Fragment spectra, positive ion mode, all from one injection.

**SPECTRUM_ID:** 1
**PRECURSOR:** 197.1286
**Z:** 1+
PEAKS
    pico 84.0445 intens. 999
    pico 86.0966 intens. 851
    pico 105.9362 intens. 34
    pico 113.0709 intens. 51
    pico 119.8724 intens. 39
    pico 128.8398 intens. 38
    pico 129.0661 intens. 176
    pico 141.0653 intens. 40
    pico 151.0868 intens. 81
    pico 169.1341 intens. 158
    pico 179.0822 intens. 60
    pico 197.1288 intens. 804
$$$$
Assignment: The ion is C10H17N2O2+. Class: Carboxylic acids and derivatives. (p = 0.93). Elutes at 1.3 min.
Candidates, with the chance of each: N-(2-hydroxy-3-methylbutyl)-5-oxopyrrolidine-2-carboxamide, CC(C)C(O)CNC(=O)C1CCC(=O)N1 as [M+H-H2O]+: 6%; Fasoracetam, O=C1CCC(C(=O)N2CCCCC2)N1 as [M+H]+: 6%; N-(3-hydroxypentyl)-5-oxopyrrolidine-2-carboxamide, CCC(O)CCNC(=O)C1CCC(=O)N1 as [M+H-H2O]+: 3%; not listed: 85%

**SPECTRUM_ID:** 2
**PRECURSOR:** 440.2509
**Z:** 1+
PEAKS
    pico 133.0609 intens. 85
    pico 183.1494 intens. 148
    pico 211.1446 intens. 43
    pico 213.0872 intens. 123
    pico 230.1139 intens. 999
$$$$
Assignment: Fragments: 230.1139 C9H16N3O4+, 213.0872 C9H13N2O4+, 211.1446 C11H19N2O2+, 183.1494 C10H19N2O+, 133.0609 C4H9N2O3+. C20H34N5O6+; most likely C20H33N5O6 as [M+H]+. No structure assigned. (p = 1.00). Elutes at 1.0 min.
Candidates for C20H33N5O6 [M+H]+, with the chance of each: CCC(C)C(NC(=O)C1CCCN1)C(=O)N1CCCC1C(=O)NC(CC(N)=O)C(=O)O (in silico): 13%; CC(C)CC(NC(=O)C1CCCN1)C(=O)N1CCCC1C(=O)NC(CC(N)=O)C(=O)O (in silico): 9%; not listed: 78%

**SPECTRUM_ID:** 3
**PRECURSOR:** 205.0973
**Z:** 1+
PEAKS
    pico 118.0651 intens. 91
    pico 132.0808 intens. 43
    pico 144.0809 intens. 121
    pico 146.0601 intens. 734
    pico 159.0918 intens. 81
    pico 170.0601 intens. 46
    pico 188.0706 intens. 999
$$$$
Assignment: [M+H]+ of Tryptophan (C11H12N2O2); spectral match. C(N)(Cc1c[nH]c2ccccc12)C(=O)O Alternative with the same formula: O=C(O)CNCc1c[nH]c2ccccc12. Belongs to Organoheterocyclic compounds > Indoles and derivatives. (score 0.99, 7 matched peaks). Elutes at 1.1 min.

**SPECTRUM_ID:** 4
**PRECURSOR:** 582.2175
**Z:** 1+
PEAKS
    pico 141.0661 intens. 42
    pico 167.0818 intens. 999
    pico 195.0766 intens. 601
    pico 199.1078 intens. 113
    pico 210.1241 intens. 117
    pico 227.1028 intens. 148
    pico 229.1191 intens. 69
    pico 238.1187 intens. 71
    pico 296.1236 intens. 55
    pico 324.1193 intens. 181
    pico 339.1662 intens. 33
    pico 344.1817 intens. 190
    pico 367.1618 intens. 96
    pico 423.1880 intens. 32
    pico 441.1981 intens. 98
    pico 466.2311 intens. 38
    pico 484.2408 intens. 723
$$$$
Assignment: Main product ions: 484.2408 C21H34N5O8+, 344.1817 C15H26N3O6+, 324.1193 C14H18N3O6+, 227.1028 C10H15N2O4+, 195.0766 C9H11N2O3+, 167.0818 C8H11N2O2+. C21H37N5O12P+; most likely C21H36N5O12P as [M+H]+. No structure assigned. (p = 0.93). Elutes at 1.1 min.

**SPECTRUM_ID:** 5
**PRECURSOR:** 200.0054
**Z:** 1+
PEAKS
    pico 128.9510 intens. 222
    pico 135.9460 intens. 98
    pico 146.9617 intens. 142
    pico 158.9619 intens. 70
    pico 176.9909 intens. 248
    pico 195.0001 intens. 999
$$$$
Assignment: No annotation. Elutes at 1.2 min.

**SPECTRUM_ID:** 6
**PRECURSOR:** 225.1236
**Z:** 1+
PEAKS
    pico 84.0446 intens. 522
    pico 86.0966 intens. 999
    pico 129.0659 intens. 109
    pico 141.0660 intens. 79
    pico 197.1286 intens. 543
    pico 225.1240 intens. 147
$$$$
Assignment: Peaks explained: 197.1286 C10H17N2O2+, 86.0966 C5H12N+, 84.0446 C4H6NO+. The ion is C11H17N2O3+. Class: Carboxylic acids and derivatives. (p = 1.00). Elutes at 1.3 min.

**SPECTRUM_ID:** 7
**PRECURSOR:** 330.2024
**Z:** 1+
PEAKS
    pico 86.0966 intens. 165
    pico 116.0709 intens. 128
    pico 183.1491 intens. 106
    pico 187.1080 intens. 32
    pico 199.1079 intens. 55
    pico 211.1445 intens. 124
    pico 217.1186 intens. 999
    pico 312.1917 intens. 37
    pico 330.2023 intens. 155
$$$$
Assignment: The ion is C15H28N3O5+. Class: Carboxylic acids and derivatives. Possibly formed in the source. (p = 1.00). Elutes at 1.1 min.

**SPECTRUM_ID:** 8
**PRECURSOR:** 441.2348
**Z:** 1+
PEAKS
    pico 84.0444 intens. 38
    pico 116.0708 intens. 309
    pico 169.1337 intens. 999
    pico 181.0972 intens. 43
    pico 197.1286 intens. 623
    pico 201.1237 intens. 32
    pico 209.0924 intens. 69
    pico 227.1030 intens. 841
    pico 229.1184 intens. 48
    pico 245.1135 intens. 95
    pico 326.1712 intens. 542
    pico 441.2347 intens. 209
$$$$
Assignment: C20H33N4O7+; most likely C20H32N4O7 as [M+H]+. No structure assigned. (p = 1.00). Elutes at 1.2 min.
Candidates for C20H32N4O7 [M+H]+, with the chance of each: CC(C)C(NC(=O)C1CCCN1)C(=O)NC(CCC(=O)O)C(=O)N1CCCC1C(=O)O (in silico): 22%; not listed: 78%

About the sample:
Organism: Bacillus subtilis
Acquired on: Q Exactive
Study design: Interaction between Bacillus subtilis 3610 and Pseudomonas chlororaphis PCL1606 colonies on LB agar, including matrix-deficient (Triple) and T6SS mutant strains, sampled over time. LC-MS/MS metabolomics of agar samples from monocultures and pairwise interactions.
Sample: genotype: wild type; medium: LB agar; time: 96 h
Study: Pseud Bac timecourse 2
